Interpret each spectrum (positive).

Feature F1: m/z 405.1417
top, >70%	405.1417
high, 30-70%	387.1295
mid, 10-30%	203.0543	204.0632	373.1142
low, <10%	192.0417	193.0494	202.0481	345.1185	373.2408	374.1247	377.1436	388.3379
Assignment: Likely formula C21H22N2O5 ([M+Na]+, ion C21H22N2NaO5+). Retention time: 8.9 min.
Fragment ions: m/z 192.0417 C11H7NNaO+; m/z 193.0494 C10H9O4+; m/z 203.0543 C9H10NNaO3+•; m/z 204.0632 C9H11NNaO3+; m/z 345.1185 C19H18N2NaO3+; m/z 373.1142 C20H18N2NaO4+; m/z 387.1295 C21H20N2NaO4+; m/z 405.1417 C21H22N2NaO5+ precursor

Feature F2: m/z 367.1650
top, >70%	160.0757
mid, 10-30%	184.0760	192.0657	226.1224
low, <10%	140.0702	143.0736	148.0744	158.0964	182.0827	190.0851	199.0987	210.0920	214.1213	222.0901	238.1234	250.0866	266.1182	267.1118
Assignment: Likely formula C21H22N2O4 ([M+H]+, ion C21H23N2O4+). Retention time: 9.0 min.
Ranked candidates for C21H22N2O4 [M+H]+: 0.42 Speradine a, CC(=O)C1=C(O)C2C3C4C(=O)N(C)c5cccc(c54)CC3C(C)(C)N2C1=O; 0.58 none of these
Fragment ions: m/z 140.0702 C7H10NO2+; m/z 148.0744 C9H10NO+; m/z 158.0964 C11H12N+; m/z 160.0757 C10H10NO+; m/z 184.0760 C12H10NO+; m/z 190.0851 C11H12NO2+; m/z 192.0657 C10H10NO3+; m/z 214.1213 C14H16NO+; m/z 222.0901 C15H12NO+; m/z 226.1224 C15H16NO+; m/z 250.0866 C16H12NO2+; m/z 267.1118 C16H15N2O2+

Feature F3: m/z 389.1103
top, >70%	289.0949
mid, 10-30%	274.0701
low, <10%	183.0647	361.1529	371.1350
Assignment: Unknown. Retention time: 9.0 min.

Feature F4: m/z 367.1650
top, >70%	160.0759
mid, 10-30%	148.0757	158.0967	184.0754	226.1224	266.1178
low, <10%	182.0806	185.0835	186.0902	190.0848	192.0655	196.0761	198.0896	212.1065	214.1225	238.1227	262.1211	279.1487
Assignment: Likely formula C21H22N2O4 ([M+H]+, ion C21H23N2O4+). Retention time: 9.0 min.
Ranked candidates for C21H22N2O4 [M+H]+: 0.42 Speradine a, CC(=O)C1=C(O)C2C3C4C(=O)N(C)c5cccc(c54)CC3C(C)(C)N2C1=O; 0.58 none of these
Fragment ions: m/z 148.0757 C9H10NO+; m/z 158.0967 C11H12N+; m/z 160.0759 C10H10NO+; m/z 182.0806 C9H12NO3+; m/z 184.0754 C12H10NO+; m/z 186.0902 C12H12NO+; m/z 190.0848 C11H12NO2+; m/z 192.0655 C10H10NO3+; m/z 196.0761 C13H10NO+; m/z 212.1065 C14H14NO+; m/z 214.1225 C14H16NO+; m/z 226.1224 C15H16NO+; m/z 238.1227 C16H16NO+; m/z 262.1211 C18H16NO+; m/z 266.1178 C17H16NO2+; m/z 279.1487 C18H19N2O+

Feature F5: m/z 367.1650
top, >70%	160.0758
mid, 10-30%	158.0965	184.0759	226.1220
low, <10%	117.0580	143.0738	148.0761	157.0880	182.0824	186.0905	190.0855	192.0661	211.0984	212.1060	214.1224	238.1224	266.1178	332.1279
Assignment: Likely formula C21H22N2O4 ([M+H]+, ion C21H23N2O4+). Retention time: 9.0 min.
Ranked candidates for C21H22N2O4 [M+H]+: 0.42 Speradine a, CC(=O)C1=C(O)C2C3C4C(=O)N(C)c5cccc(c54)CC3C(C)(C)N2C1=O; 0.58 none of these
Fragment ions: m/z 148.0761 C9H10NO+; m/z 158.0965 C11H12N+; m/z 160.0758 C10H10NO+; m/z 184.0759 C12H10NO+; m/z 186.0905 C12H12NO+; m/z 190.0855 C11H12NO2+; m/z 214.1224 C14H16NO+; m/z 226.1220 C15H16NO+; m/z 238.1224 C16H16NO+; m/z 266.1178 C17H16NO2+; m/z 332.1279 C21H18NO3+

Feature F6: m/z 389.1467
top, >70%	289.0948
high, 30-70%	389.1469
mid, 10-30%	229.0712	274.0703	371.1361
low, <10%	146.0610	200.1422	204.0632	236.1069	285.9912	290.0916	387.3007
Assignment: Likely formula C21H22N2O4 ([M+Na]+, ion C21H22N2NaO4+). This ion alone may not settle the call. Retention time: 9.0 min.
Fragment ions: m/z 200.1422 C14H18N+; m/z 204.0632 C9H11NNaO3+; m/z 229.0712 C11H12NNaO3+•; m/z 236.1069 C16H14NO+; m/z 274.0703 C15H11N2NaO2+•; m/z 289.0948 C16H14N2NaO2+; m/z 371.1361 C21H20N2NaO3+; m/z 389.1469 C21H22N2NaO4+ precursor

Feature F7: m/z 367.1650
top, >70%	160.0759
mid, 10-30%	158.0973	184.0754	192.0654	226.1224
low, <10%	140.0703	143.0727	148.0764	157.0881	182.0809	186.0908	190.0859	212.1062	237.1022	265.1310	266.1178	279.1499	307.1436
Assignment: Likely formula C21H22N2O4 ([M+H]+, ion C21H23N2O4+). Retention time: 9.0 min.
Ranked candidates for C21H22N2O4 [M+H]+: 0.42 Speradine a, CC(=O)C1=C(O)C2C3C4C(=O)N(C)c5cccc(c54)CC3C(C)(C)N2C1=O; 0.58 none of these
Fragment ions: m/z 140.0703 C7H10NO2+; m/z 160.0759 C10H10NO+; m/z 182.0809 C9H12NO3+; m/z 184.0754 C12H10NO+; m/z 186.0908 C12H12NO+; m/z 190.0859 C11H12NO2+; m/z 192.0654 C10H10NO3+; m/z 212.1062 C14H14NO+; m/z 226.1224 C15H16NO+; m/z 237.1022 C15H13N2O+; m/z 266.1178 C17H16NO2+; m/z 307.1436 C19H19N2O2+

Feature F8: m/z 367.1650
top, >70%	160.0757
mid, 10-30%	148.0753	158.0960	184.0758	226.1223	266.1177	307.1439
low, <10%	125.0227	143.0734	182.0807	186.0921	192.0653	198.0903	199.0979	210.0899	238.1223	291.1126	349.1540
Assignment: Likely formula C21H22N2O4 ([M+H]+, ion C21H23N2O4+). Retention time: 9.1 min.
Ranked candidates for C21H22N2O4 [M+H]+: 0.42 Speradine a, CC(=O)C1=C(O)C2C3C4C(=O)N(C)c5cccc(c54)CC3C(C)(C)N2C1=O; 0.58 none of these
Fragment ions: m/z 125.0227 C6H5O3+; m/z 148.0753 C9H10NO+; m/z 158.0960 C11H12N+; m/z 160.0757 C10H10NO+; m/z 182.0807 C9H12NO3+; m/z 184.0758 C12H10NO+; m/z 192.0653 C10H10NO3+; m/z 198.0903 C13H12NO+; m/z 210.0899 C14H12NO+; m/z 226.1223 C15H16NO+; m/z 238.1223 C16H16NO+; m/z 266.1177 C17H16NO2+; m/z 291.1126 C18H15N2O2+; m/z 307.1439 C19H19N2O2+; m/z 349.1540 C21H21N2O3+

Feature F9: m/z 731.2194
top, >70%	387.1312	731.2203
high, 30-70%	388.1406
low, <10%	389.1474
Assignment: Unassigned. Retention time: 9.1 min.

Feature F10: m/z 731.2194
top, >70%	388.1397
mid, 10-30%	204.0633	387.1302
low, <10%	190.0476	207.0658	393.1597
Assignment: No annotation. Retention time: 9.1 min.

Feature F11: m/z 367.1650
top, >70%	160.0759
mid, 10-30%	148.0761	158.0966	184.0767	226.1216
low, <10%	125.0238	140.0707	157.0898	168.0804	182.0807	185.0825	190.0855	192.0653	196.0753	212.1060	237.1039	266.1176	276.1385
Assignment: Likely formula C21H22N2O4 ([M+H]+, ion C21H23N2O4+). Retention time: 9.1 min.
Ranked candidates for C21H22N2O4 [M+H]+: 0.42 Speradine a, CC(=O)C1=C(O)C2C3C4C(=O)N(C)c5cccc(c54)CC3C(C)(C)N2C1=O; 0.58 none of these
Fragment ions: m/z 125.0238 C6H5O3+; m/z 140.0707 C7H10NO2+; m/z 148.0761 C9H10NO+; m/z 158.0966 C11H12N+; m/z 160.0759 C10H10NO+; m/z 168.0804 C12H10N+; m/z 182.0807 C9H12NO3+; m/z 190.0855 C11H12NO2+; m/z 192.0653 C10H10NO3+; m/z 196.0753 C13H10NO+; m/z 212.1060 C14H14NO+; m/z 226.1216 C15H16NO+; m/z 266.1176 C17H16NO2+; m/z 276.1385 C19H18NO+

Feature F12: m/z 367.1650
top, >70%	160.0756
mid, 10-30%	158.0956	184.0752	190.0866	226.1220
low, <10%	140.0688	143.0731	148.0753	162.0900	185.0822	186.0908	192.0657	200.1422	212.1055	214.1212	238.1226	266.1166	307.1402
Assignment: Likely formula C21H22N2O4 ([M+H]+, ion C21H23N2O4+). Retention time: 9.1 min.
Ranked candidates for C21H22N2O4 [M+H]+: 0.42 Speradine a, CC(=O)C1=C(O)C2C3C4C(=O)N(C)c5cccc(c54)CC3C(C)(C)N2C1=O; 0.58 none of these
Fragment ions: m/z 148.0753 C9H10NO+; m/z 158.0956 C11H12N+; m/z 160.0756 C10H10NO+; m/z 162.0900 C10H12NO+; m/z 184.0752 C12H10NO+; m/z 186.0908 C12H12NO+; m/z 190.0866 C11H12NO2+; m/z 192.0657 C10H10NO3+; m/z 200.1422 C14H18N+; m/z 212.1055 C14H14NO+; m/z 214.1212 C14H16NO+; m/z 226.1220 C15H16NO+; m/z 238.1226 C16H16NO+; m/z 266.1166 C17H16NO2+

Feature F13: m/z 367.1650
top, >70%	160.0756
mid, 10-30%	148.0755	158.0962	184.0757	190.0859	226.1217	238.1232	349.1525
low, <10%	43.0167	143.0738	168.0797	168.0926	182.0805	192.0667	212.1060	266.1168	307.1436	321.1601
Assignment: Likely formula C21H22N2O4 ([M+H]+, ion C21H23N2O4+). Retention time: 9.2 min.
Ranked candidates for C21H22N2O4 [M+H]+: 0.42 Speradine a, CC(=O)C1=C(O)C2C3C4C(=O)N(C)c5cccc(c54)CC3C(C)(C)N2C1=O; 0.58 none of these
Fragment ions: m/z 148.0755 C9H10NO+; m/z 158.0962 C11H12N+; m/z 160.0756 C10H10NO+; m/z 168.0797 C12H10N+; m/z 182.0805 C9H12NO3+; m/z 184.0757 C12H10NO+; m/z 190.0859 C11H12NO2+; m/z 212.1060 C14H14NO+; m/z 226.1217 C15H16NO+; m/z 266.1168 C17H16NO2+; m/z 307.1436 C19H19N2O2+; m/z 321.1601 C20H21N2O2+; m/z 349.1525 C21H21N2O3+

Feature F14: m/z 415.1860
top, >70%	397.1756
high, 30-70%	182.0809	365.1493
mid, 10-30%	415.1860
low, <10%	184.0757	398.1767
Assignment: Likely formula C22H26N2O6 ([M+H]+, ion C22H27N2O6+). Retention time: 9.2 min.
Fragment ions: m/z 182.0809 C9H12NO3+; m/z 184.0757 C12H10NO+; m/z 365.1493 C21H21N2O4+; m/z 397.1756 C22H25N2O5+; m/z 415.1860 C22H27N2O6+ precursor

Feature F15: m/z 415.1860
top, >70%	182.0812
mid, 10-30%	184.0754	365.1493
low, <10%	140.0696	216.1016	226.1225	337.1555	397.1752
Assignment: Likely formula C22H26N2O6 ([M+H]+, ion C22H27N2O6+). Retention time: 9.2 min.
Fragment ions: m/z 182.0812 C9H12NO3+; m/z 184.0754 C12H10NO+; m/z 365.1493 C21H21N2O4+; m/z 397.1752 C22H25N2O5+

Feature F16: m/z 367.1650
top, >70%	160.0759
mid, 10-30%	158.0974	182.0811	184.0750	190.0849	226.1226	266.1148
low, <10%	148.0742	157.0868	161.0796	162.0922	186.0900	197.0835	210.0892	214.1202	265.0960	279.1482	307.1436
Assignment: Likely formula C21H22N2O4 ([M+H]+, ion C21H23N2O4+). Retention time: 9.2 min.
Ranked candidates for C21H22N2O4 [M+H]+: 0.42 Speradine a, CC(=O)C1=C(O)C2C3C4C(=O)N(C)c5cccc(c54)CC3C(C)(C)N2C1=O; 0.58 none of these
Fragment ions: m/z 160.0759 C10H10NO+; m/z 182.0811 C9H12NO3+; m/z 184.0750 C12H10NO+; m/z 186.0900 C12H12NO+; m/z 190.0849 C11H12NO2+; m/z 226.1226 C15H16NO+; m/z 265.0960 C16H13N2O2+; m/z 279.1482 C18H19N2O+; m/z 307.1436 C19H19N2O2+

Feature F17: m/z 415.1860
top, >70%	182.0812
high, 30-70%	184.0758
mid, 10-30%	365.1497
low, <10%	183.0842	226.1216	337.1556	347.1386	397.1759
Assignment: Unassigned. Retention time: 9.2 min.

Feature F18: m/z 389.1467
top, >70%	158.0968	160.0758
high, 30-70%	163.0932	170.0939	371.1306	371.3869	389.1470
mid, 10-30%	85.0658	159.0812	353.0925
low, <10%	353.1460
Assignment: Likely formula C21H22N2O4 ([M+Na]+, ion C21H22N2NaO4+). This ion alone may not settle the call. Retention time: 9.2 min.
Fragment ions: m/z 158.0968 C11H12N+; m/z 160.0758 C10H10NO+; m/z 170.0939 C10H13NNa+; m/z 389.1470 C21H22N2NaO4+ precursor

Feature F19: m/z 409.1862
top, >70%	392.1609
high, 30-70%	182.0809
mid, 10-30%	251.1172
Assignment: Best ion formula, uncertain: C22H25N4O4+. Retention time: 9.2 min.
Fragment ions: m/z 182.0809 C9H12NO3+; m/z 251.1172 C16H15N2O+; m/z 392.1609 C22H22N3O4+

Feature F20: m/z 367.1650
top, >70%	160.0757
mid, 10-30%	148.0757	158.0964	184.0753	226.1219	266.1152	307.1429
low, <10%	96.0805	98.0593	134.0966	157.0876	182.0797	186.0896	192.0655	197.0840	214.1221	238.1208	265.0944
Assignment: Likely formula C21H22N2O4 ([M+H]+, ion C21H23N2O4+). Retention time: 9.2 min.
Ranked candidates for C21H22N2O4 [M+H]+: 0.42 Speradine a, CC(=O)C1=C(O)C2C3C4C(=O)N(C)c5cccc(c54)CC3C(C)(C)N2C1=O; 0.58 none of these
Fragment ions: m/z 96.0805 C6H10N+; m/z 98.0593 C5H8NO+; m/z 134.0966 C9H12N+; m/z 148.0757 C9H10NO+; m/z 158.0964 C11H12N+; m/z 160.0757 C10H10NO+; m/z 184.0753 C12H10NO+; m/z 192.0655 C10H10NO3+; m/z 214.1221 C14H16NO+; m/z 226.1219 C15H16NO+; m/z 307.1429 C19H19N2O2+

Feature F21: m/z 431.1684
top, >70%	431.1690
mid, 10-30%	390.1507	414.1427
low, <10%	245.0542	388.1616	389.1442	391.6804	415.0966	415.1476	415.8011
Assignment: Not annotated. Retention time: 9.2 min.

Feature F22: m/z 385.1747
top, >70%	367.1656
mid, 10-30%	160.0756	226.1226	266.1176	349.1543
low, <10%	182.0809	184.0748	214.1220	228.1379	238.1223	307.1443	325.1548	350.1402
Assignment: Likely formula C21H24N2O5 ([M+H]+, ion C21H25N2O5+). Retention time: 9.3 min.
Ranked candidates for C21H24N2O5 [M+H]+: 0.18 CC(=O)C1=C(O)C2C3C(Cc4cccc5c4C3(O)C(O)N5C)C(C)(C)N2C1=O (in silico); 0.82 none of these
Fragment ions: m/z 160.0756 C10H10NO+; m/z 182.0809 C9H12NO3+; m/z 184.0748 C12H10NO+; m/z 214.1220 C14H16NO+; m/z 226.1226 C15H16NO+; m/z 228.1379 C15H18NO+; m/z 266.1176 C17H16NO2+; m/z 307.1443 C19H19N2O2+; m/z 325.1548 C19H21N2O3+; m/z 349.1543 C21H21N2O3+; m/z 367.1656 C21H23N2O4+

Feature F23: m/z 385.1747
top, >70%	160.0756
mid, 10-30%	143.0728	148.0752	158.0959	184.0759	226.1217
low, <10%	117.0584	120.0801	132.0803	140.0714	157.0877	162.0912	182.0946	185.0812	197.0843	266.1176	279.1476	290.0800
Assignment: Likely formula C21H24N2O5 ([M+H]+, ion C21H25N2O5+). Retention time: 9.3 min.
Fragment ions: m/z 120.0801 C8H10N+; m/z 143.0728 C10H9N+•; m/z 148.0752 C9H10NO+; m/z 158.0959 C11H12N+; m/z 160.0756 C10H10NO+; m/z 184.0759 C12H10NO+; m/z 226.1217 C15H16NO+; m/z 290.0800 C18H12NO3+

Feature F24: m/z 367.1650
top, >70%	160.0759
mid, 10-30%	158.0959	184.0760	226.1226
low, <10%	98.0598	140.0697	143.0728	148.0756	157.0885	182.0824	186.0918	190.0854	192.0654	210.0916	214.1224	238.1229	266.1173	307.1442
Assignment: Ion formula C21H23N2O4+; adduct and structure open. Retention time: 9.3 min.
Fragment ions: m/z 98.0598 C5H8NO+; m/z 140.0697 C7H10NO2+; m/z 148.0756 C9H10NO+; m/z 158.0959 C11H12N+; m/z 160.0759 C10H10NO+; m/z 184.0760 C12H10NO+; m/z 186.0918 C12H12NO+; m/z 190.0854 C11H12NO2+; m/z 192.0654 C10H10NO3+; m/z 210.0916 C14H12NO+; m/z 214.1224 C14H16NO+; m/z 226.1226 C15H16NO+; m/z 238.1229 C16H16NO+; m/z 266.1173 C17H16NO2+; m/z 307.1442 C19H19N2O2+

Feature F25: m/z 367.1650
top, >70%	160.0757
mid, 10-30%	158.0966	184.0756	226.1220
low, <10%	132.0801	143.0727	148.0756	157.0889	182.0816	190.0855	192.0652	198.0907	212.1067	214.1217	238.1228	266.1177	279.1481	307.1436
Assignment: Ion formula C21H23N2O4+; adduct and structure open. Retention time: 9.4 min.
Fragment ions: m/z 132.0801 C9H10N+; m/z 148.0756 C9H10NO+; m/z 158.0966 C11H12N+; m/z 160.0757 C10H10NO+; m/z 182.0816 C9H12NO3+; m/z 184.0756 C12H10NO+; m/z 190.0855 C11H12NO2+; m/z 192.0652 C10H10NO3+; m/z 198.0907 C13H12NO+; m/z 212.1067 C14H14NO+; m/z 214.1217 C14H16NO+; m/z 226.1220 C15H16NO+; m/z 238.1228 C16H16NO+; m/z 266.1177 C17H16NO2+; m/z 279.1481 C18H19N2O+; m/z 307.1436 C19H19N2O2+

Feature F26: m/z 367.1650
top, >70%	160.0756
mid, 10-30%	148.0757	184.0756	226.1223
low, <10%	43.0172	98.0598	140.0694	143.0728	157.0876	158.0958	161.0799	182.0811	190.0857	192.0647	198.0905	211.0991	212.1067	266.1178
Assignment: Likely formula C21H22N2O4 ([M+H]+, ion C21H23N2O4+). Retention time: 9.4 min.
Ranked candidates for C21H22N2O4 [M+H]+: 0.42 Speradine a, CC(=O)C1=C(O)C2C3C4C(=O)N(C)c5cccc(c54)CC3C(C)(C)N2C1=O; 0.58 none of these
Fragment ions: m/z 43.0172 C2H3O+; m/z 98.0598 C5H8NO+; m/z 140.0694 C7H10NO2+; m/z 148.0757 C9H10NO+; m/z 158.0958 C11H12N+; m/z 160.0756 C10H10NO+; m/z 182.0811 C9H12NO3+; m/z 184.0756 C12H10NO+; m/z 190.0857 C11H12NO2+; m/z 192.0647 C10H10NO3+; m/z 198.0905 C13H12NO+; m/z 212.1067 C14H14NO+; m/z 226.1223 C15H16NO+; m/z 266.1178 C17H16NO2+

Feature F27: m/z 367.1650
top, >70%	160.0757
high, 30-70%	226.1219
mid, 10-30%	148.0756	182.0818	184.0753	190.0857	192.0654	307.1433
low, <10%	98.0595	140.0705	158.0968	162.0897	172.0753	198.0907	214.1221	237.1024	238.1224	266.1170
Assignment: Likely formula C21H22N2O4 ([M+H]+, ion C21H23N2O4+). Retention time: 9.5 min.
Ranked candidates for C21H22N2O4 [M+H]+: 0.42 Speradine a, CC(=O)C1=C(O)C2C3C4C(=O)N(C)c5cccc(c54)CC3C(C)(C)N2C1=O; 0.58 none of these
Fragment ions: m/z 98.0595 C5H8NO+; m/z 140.0705 C7H10NO2+; m/z 148.0756 C9H10NO+; m/z 158.0968 C11H12N+; m/z 160.0757 C10H10NO+; m/z 172.0753 C11H10NO+; m/z 184.0753 C12H10NO+; m/z 190.0857 C11H12NO2+; m/z 192.0654 C10H10NO3+; m/z 198.0907 C13H12NO+; m/z 214.1221 C14H16NO+; m/z 226.1219 C15H16NO+; m/z 237.1024 C15H13N2O+; m/z 238.1224 C16H16NO+; m/z 266.1170 C17H16NO2+; m/z 307.1433 C19H19N2O2+

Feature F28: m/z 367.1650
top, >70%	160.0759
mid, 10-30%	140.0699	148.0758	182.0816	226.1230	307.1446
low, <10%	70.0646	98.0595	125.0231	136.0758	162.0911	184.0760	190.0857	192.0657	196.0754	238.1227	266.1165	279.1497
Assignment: Likely formula C21H22N2O4 ([M+H]+, ion C21H23N2O4+). Retention time: 9.5 min.
Ranked candidates for C21H22N2O4 [M+H]+: 0.42 Speradine a, CC(=O)C1=C(O)C2C3C4C(=O)N(C)c5cccc(c54)CC3C(C)(C)N2C1=O; 0.58 none of these
Fragment ions: m/z 70.0646 C4H8N+; m/z 98.0595 C5H8NO+; m/z 125.0231 C6H5O3+; m/z 136.0758 C8H10NO+; m/z 140.0699 C7H10NO2+; m/z 148.0758 C9H10NO+; m/z 160.0759 C10H10NO+; m/z 162.0911 C10H12NO+; m/z 182.0816 C9H12NO3+; m/z 184.0760 C12H10NO+; m/z 190.0857 C11H12NO2+; m/z 192.0657 C10H10NO3+; m/z 196.0754 C13H10NO+; m/z 226.1230 C15H16NO+; m/z 238.1227 C16H16NO+; m/z 266.1165 C17H16NO2+; m/z 279.1497 C18H19N2O+; m/z 307.1446 C19H19N2O2+

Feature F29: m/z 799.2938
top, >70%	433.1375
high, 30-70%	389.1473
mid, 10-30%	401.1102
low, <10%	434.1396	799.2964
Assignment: Not annotated. Retention time: 9.5 min.

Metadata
Organism: Aspergillus section Flavi
Acquired on: Agilent Quadrupole Time-of-Flight LC/MS
Time: 7 days
Material: agar culture plugs
Medium: Czapek yeast agar (CYA)
Extract: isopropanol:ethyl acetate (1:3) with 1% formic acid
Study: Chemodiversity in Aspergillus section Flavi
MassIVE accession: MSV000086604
